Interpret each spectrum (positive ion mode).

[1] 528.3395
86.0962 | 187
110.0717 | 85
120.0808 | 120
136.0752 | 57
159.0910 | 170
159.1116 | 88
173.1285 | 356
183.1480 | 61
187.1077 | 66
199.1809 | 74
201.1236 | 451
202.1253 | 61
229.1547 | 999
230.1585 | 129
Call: Ion C25H46N5O7+, likely [M+H]+ of C25H45N5O7; structure open. Estimated probability 0.95. tR 4.1 min.
Peaks:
86.0962 C5H12N+
110.0717 C5H8N3+
120.0808 C8H10N+
136.0752 C8H10NO+
159.0910 C10H11N2+
173.1285 C8H17N2O2+
187.1077 C8H15N2O3+
199.1809 C11H23N2O+
201.1236 C9H17N2O3+
229.1547 C11H21N2O3+

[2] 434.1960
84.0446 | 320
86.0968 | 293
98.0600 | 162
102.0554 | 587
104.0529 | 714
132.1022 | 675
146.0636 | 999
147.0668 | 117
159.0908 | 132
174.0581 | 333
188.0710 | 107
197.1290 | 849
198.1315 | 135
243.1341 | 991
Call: Ion C18H32N3O7S+, likely [M+H]+ of C18H31N3O7S; structure open. Likely class: Carboxylic acids and derivatives. Estimated probability 0.99. tR 4.3 min.
Structure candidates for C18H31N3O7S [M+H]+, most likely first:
0.17 CSCCC(NC(C)=O)C(=O)NC(CCC(=O)O)C(=O)NC(CC(C)C)C(=O)O (in silico)
0.04 CCC(C)C(NC(=O)C(CCC(=O)O)NC(=O)C(CCSC)NC(C)=O)C(=O)O (in silico)
0.79 something else
Peaks:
84.0446 C4H6NO+
86.0968 C5H12N+
98.0600 C5H8NO+
102.0554 C4H8NO2+
104.0529 C4H10NS+
132.1022 C6H14NO2+
146.0636 C6H12NOS+
174.0581 C7H12NO2S+
188.0710 C11H10NO2+
197.1290 C10H17N2O2+
243.1341 C11H19N2O4+ loss of C7H13NO3S

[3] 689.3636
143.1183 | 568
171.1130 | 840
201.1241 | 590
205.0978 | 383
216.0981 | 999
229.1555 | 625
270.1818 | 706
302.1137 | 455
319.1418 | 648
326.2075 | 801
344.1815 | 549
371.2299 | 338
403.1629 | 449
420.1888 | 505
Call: Ion C32H49N8O9+, likely [M+H]+ of C32H48N8O9; structure open. Estimated probability 0.97. tR 4.0 min.
Peaks:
143.1183 C7H15N2O+
171.1130 C8H15N2O2+
201.1241 C9H17N2O3+
205.0978 C11H13N2O2+
216.0981 C8H14N3O4+
229.1555 C11H21N2O3+
270.1818 C13H24N3O3+
302.1137 C15H16N3O4+
326.2075 C16H28N3O4+
344.1815 C15H26N3O6+
403.1629 C19H23N4O6+
420.1888 C19H26N5O6+

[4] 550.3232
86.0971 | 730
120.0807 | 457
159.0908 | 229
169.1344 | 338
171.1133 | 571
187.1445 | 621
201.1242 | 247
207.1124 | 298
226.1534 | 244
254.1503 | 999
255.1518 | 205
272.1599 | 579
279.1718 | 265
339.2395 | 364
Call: Ion C27H44N5O7+, likely [M+H]+ of C27H43N5O7; structure open. Likely class: Polypeptides. Estimated probability 0.95. tR 4.2 min.
Peaks:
86.0971 C5H12N+
120.0807 C8H10N+
169.1344 C9H17N2O+
171.1133 C8H15N2O2+
187.1445 C9H19N2O2+
201.1242 C9H17N2O3+
207.1124 C11H15N2O2+
254.1503 C12H20N3O3+
272.1599 C12H22N3O4+
279.1718 C15H23N2O3+

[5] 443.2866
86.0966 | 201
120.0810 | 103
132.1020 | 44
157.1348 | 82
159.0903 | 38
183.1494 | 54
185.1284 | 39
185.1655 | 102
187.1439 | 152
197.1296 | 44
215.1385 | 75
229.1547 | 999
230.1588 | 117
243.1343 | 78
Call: Ion C21H39N4O6+, likely [M+H]+ of C21H38N4O6; structure open. Estimated probability 0.95. tR 3.9 min.
Peaks:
86.0966 C5H12N+
120.0810 C8H10N+
132.1020 C6H14NO2+
157.1348 C8H17N2O+
183.1494 C10H19N2O+
185.1655 C10H21N2O+
187.1439 C9H19N2O2+
197.1296 C10H17N2O2+
215.1385 C10H19N2O3+
229.1547 C11H21N2O3+
243.1343 C11H19N2O4+

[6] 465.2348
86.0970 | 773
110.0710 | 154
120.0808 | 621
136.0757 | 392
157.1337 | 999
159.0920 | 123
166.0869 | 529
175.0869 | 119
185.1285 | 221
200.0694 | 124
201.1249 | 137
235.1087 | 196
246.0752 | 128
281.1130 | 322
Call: Ion C22H33N4O7+, likely [M+H]+ of C22H32N4O7; structure open. Estimated probability 0.98. tR 3.9 min.
Structure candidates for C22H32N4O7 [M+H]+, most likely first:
0.13 CC(C)CC(NC(=O)C(C)N)C(=O)NC(CC(=O)O)C(=O)NC(Cc1ccccc1)C(=O)O (in silico)
0.03 CCC(C)C(NC(=O)C(C)N)C(=O)NC(CC(=O)O)C(=O)NC(Cc1ccccc1)C(=O)O (in silico)
0.84 something else
Peaks:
86.0970 C5H12N+
110.0710 C5H8N3+
120.0808 C8H10N+
136.0757 C8H10NO+
157.1337 C8H17N2O+
159.0920 C10H11N2+
166.0869 C9H12NO2+
175.0869 C10H11N2O+
185.1285 C9H17N2O2+
200.0694 C10H8N4O+•
235.1087 C12H15N2O3+
246.0752 C11H10N4O3+•
281.1130 C13H17N2O5+ loss of C9H16N2O2

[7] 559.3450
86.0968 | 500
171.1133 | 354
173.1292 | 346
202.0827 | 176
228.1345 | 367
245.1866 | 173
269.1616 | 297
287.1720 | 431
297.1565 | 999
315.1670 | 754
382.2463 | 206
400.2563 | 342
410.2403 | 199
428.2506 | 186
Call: Ion C25H47N6O8+, likely [M+H]+ of C25H46N6O8; structure open. Estimated probability 0.96. tR 3.9 min.
Peaks:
86.0968 C5H12N+
171.1133 C8H15N2O2+
173.1292 C8H17N2O2+
202.0827 C7H12N3O4+
228.1345 C10H18N3O3+
245.1866 C12H25N2O3+
269.1616 C12H21N4O3+
287.1720 C12H23N4O4+
297.1565 C13H21N4O4+
315.1670 C13H23N4O5+
382.2463 C18H32N5O4+ loss of C7H15NO4
400.2563 C18H34N5O5+ loss of C7H13NO3
410.2403 C19H32N5O5+ loss of C6H15NO3
428.2506 C19H34N5O6+ loss of C6H13NO2

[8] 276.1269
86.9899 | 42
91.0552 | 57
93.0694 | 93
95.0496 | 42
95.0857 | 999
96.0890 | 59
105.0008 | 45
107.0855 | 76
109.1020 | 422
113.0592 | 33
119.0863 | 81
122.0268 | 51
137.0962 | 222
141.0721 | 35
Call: Ion formula C12H22NO4S+; adduct and structure open. Likely class: Carboxylic acids and derivatives. Estimated probability 0.99. tR 3.9 min.
Peaks:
86.9899 C3H3OS+ loss of C9H19NO3
91.0552 C7H7+ loss of C5H15NO4S
93.0694 C7H9+ loss of C5H13NO4S
95.0496 C6H7O+ loss of C6H15NO3S
95.0857 C7H11+ loss of C5H11NO4S
105.0008 C3H5O2S+ loss of C9H17NO2
107.0855 C8H11+ loss of C4H11NO4S
109.1020 C8H13+ loss of C4H9NO4S
119.0863 C9H11+ loss of C3H11NO4S
122.0268 C3H8NO2S+ loss of C9H14O2
137.0962 C9H13O+ loss of C3H9NO3S

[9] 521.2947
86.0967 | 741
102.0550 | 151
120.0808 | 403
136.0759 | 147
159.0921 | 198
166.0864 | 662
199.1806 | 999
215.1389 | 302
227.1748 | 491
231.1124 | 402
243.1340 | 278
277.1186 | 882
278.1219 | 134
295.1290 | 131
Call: Ion C26H41N4O7+, likely [M+H]+ of C26H40N4O7; structure open. Estimated probability 0.96. tR 4.2 min.
Structure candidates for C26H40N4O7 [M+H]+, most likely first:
0.11 CCC(C)C(N)C(=O)NC(C(=O)NC(CCC(=O)O)C(=O)NC(Cc1ccccc1)C(=O)O)C(C)CC (in silico)
0.04 CCC(C)C(N)C(=O)NC(CC(C)C)C(=O)NC(CCC(=O)O)C(=O)NC(Cc1ccccc1)C(=O)O (in silico)
0.04 CCC(C)C(NC(=O)C(N)CC(C)C)C(=O)NC(CCC(=O)O)C(=O)NC(Cc1ccccc1)C(=O)O (in silico)
0.81 something else
Peaks:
86.0967 C5H12N+
102.0550 C4H8NO2+
120.0808 C8H10N+
136.0759 C8H10NO+
159.0921 C10H11N2+
166.0864 C9H12NO2+
199.1806 C11H23N2O+
215.1389 C10H19N2O3+
227.1748 C12H23N2O2+
231.1124 C13H15N2O2+
243.1340 C11H19N2O4+
277.1186 C14H17N2O4+
295.1290 C14H19N2O5+

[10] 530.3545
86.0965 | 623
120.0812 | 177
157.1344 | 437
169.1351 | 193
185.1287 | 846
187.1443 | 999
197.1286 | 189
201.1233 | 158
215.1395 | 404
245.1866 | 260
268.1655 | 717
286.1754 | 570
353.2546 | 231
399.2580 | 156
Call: Ion C25H48N5O7+, likely [M+H]+ of C25H47N5O7; structure open. Estimated probability 0.94. tR 4.0 min.
Peaks:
86.0965 C5H12N+
120.0812 C8H10N+
157.1344 C8H17N2O+
185.1287 C9H17N2O2+
187.1443 C9H19N2O2+
197.1286 C10H17N2O2+
201.1233 C9H17N2O3+
215.1395 C10H19N2O3+
245.1866 C12H25N2O3+
268.1655 C13H22N3O3+

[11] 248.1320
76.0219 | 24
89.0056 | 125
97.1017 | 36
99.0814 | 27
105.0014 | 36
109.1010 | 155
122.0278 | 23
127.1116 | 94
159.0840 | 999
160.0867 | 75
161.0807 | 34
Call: Ion formula C11H22NO3S+; adduct and structure open. Likely class: Carboxylic acids and derivatives. Estimated probability 0.97. tR 4.1 min.
Peaks:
89.0056 C3H5OS+ loss of C8H17NO2
109.1010 C8H13+ loss of C3H9NO3S
127.1116 C8H15O+ loss of C3H7NO2S
159.0840 C8H15OS+ loss of C3H7NO2

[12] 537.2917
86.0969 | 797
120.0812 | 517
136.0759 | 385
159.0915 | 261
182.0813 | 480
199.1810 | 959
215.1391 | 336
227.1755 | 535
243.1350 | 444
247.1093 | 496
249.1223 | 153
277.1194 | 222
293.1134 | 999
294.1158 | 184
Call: Ion C26H41N4O8+, likely [M+H]+ of C26H40N4O8; structure open. Estimated probability 0.97. tR 3.7 min.
Peaks:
86.0969 C5H12N+
120.0812 C8H10N+
136.0759 C8H10NO+
159.0915 C10H11N2+
182.0813 C9H12NO3+
199.1810 C11H23N2O+
215.1391 C10H19N2O3+
227.1755 C12H23N2O2+
243.1350 C11H19N2O4+
277.1194 C14H17N2O4+
293.1134 C14H17N2O5+

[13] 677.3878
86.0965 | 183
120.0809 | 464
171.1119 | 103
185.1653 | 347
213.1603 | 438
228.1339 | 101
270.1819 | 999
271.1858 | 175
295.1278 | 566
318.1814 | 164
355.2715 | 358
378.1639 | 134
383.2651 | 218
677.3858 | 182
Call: Ion C33H53N6O9+, likely [M+H]+ of C33H52N6O9; structure open. Estimated probability 0.93. tR 4.3 min.
Peaks:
86.0965 C5H12N+
120.0809 C8H10N+
185.1653 C10H21N2O+
213.1603 C11H21N2O2+
228.1339 C10H18N3O3+
270.1819 C13H24N3O3+
318.1814 C17H24N3O3+
355.2715 C18H35N4O3+
677.3858 precursor

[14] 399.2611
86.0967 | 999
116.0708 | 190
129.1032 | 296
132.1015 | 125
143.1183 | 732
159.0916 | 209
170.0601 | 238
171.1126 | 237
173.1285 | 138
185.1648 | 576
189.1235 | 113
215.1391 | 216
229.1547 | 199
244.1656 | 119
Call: Ion C19H35N4O5+, likely [M+H]+ of C19H34N4O5; structure open. Estimated probability 0.95. tR 3.9 min.
Structure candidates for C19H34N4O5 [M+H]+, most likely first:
0.12 CCC(C)C(NC(=O)C1CCCN1C(=O)C(NC(=O)C(C)N)C(C)C)C(=O)O
0.88 something else
Peaks:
86.0967 C5H12N+
116.0708 C5H10NO2+
129.1032 C6H13N2O+
132.1015 C6H14NO2+
143.1183 C7H15N2O+
159.0916 C10H11N2+
170.0601 C11H8NO+
171.1126 C8H15N2O2+
173.1285 C8H17N2O2+
185.1648 C10H21N2O+
189.1235 C8H17N2O3+
215.1391 C10H19N2O3+ loss of C9H16N2O2
229.1547 C11H21N2O3+ loss of C8H14N2O2
244.1656 C11H22N3O3+ loss of C8H13NO2

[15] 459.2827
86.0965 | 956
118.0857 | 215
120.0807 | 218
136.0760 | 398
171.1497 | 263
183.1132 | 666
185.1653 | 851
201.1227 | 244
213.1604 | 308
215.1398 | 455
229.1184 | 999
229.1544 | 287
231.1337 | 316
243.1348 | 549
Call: Ion C21H39N4O7+, likely [M+H]+ of C21H38N4O7; structure open. Estimated probability 0.96. tR 3.7 min.
Peaks:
86.0965 C5H12N+
118.0857 C5H12NO2+
120.0807 C8H10N+
136.0760 C8H10NO+
171.1497 C9H19N2O+
183.1132 C9H15N2O2+
185.1653 C10H21N2O+
213.1604 C11H21N2O2+
215.1398 C10H19N2O3+
229.1184 C10H17N2O4+
229.1544 C11H21N2O3+
231.1337 C10H19N2O4+
243.1348 C11H19N2O4+

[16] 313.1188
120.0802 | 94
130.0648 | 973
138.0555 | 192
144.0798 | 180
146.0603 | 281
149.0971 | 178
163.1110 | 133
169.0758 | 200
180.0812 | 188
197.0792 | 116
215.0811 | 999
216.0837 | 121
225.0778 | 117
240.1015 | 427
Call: Ion C17H17N2O4+, likely [M+H]+ of C17H16N2O4; structure open. Estimated probability 0.92. tR 4.0 min.
Peaks:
120.0802 C8H10N+ loss of C9H7NO4
130.0648 C9H8N+ loss of C8H9NO4
138.0555 C7H8NO2+ loss of C10H9NO2
146.0603 C9H8NO+ loss of C8H9NO3
149.0971 C10H13O+ loss of C7H4N2O3
169.0758 C11H9N2+ loss of C6H8O4
180.0812 C13H10N+ loss of C4H7NO4
215.0811 C12H11N2O2+ loss of C5H6O2
240.1015 C15H14NO2+ loss of C2H3NO2

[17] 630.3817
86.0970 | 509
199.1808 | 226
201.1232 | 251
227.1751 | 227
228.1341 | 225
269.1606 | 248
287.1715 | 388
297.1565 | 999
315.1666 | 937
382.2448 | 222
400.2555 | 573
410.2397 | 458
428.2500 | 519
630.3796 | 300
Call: Ion C28H52N7O9+, likely [M+H]+ of C28H51N7O9; structure open. Estimated probability 0.97. tR 3.9 min.
Peaks:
86.0970 C5H12N+
199.1808 C11H23N2O+
201.1232 C9H17N2O3+
227.1751 C12H23N2O2+
228.1341 C10H18N3O3+
287.1715 C12H23N4O4+
297.1565 C13H21N4O4+
428.2500 C19H34N5O6+
630.3796 precursor

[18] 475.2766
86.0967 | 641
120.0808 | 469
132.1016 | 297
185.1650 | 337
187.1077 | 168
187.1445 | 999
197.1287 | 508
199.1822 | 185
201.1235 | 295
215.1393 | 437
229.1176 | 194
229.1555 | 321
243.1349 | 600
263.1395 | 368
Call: Ion C21H39N4O8+, likely [M+H]+ of C21H38N4O8; structure open. Estimated probability 0.96. tR 3.9 min.
Peaks:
86.0967 C5H12N+
120.0808 C8H10N+
132.1016 C6H14NO2+
185.1650 C10H21N2O+
187.1077 C8H15N2O3+
187.1445 C9H19N2O2+
197.1287 C10H17N2O2+
201.1235 C9H17N2O3+
215.1393 C10H19N2O3+
229.1555 C11H21N2O3+
243.1349 C11H19N2O4+

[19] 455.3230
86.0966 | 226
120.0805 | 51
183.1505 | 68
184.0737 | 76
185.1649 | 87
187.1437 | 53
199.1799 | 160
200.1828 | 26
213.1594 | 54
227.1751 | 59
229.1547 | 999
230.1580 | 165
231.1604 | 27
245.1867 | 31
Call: Ion formula C23H43N4O5+; adduct and structure open. Likely class: Polypeptides. Estimated probability 1.00. tR 4.2 min.
Peaks:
86.0966 C5H12N+
120.0805 C8H10N+
185.1649 C10H21N2O+
187.1437 C9H19N2O2+
199.1799 C11H23N2O+
213.1594 C11H21N2O2+
227.1751 C12H23N2O2+
229.1547 C11H21N2O3+

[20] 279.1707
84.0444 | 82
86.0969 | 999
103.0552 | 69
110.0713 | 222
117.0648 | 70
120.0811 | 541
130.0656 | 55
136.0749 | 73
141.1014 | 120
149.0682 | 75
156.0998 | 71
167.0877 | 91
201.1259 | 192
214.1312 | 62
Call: Ion C15H23N2O3+, likely [M+H]+ of C15H22N2O3; structure open. Likely class: Carboxylic acids and derivatives. Estimated probability 0.96. tR 3.7 min.
Peaks:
84.0444 C4H6NO+ loss of C11H17NO2
86.0969 C5H12N+ loss of C10H11NO3
103.0552 C8H7+ loss of C7H16N2O3
120.0811 C8H10N+ loss of C7H13NO3
130.0656 C9H8N+ loss of C6H15NO3

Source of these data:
Organism or sample type: Kyphosus
MS platform: maXis
Sample: extract: 50% MeOH/H2O; gut section: midgut 1; material: gut digesta; method: polar C18, ESI positive, DDA, maXis HD
Dataset: Fishgut Samples from Kona June 2019
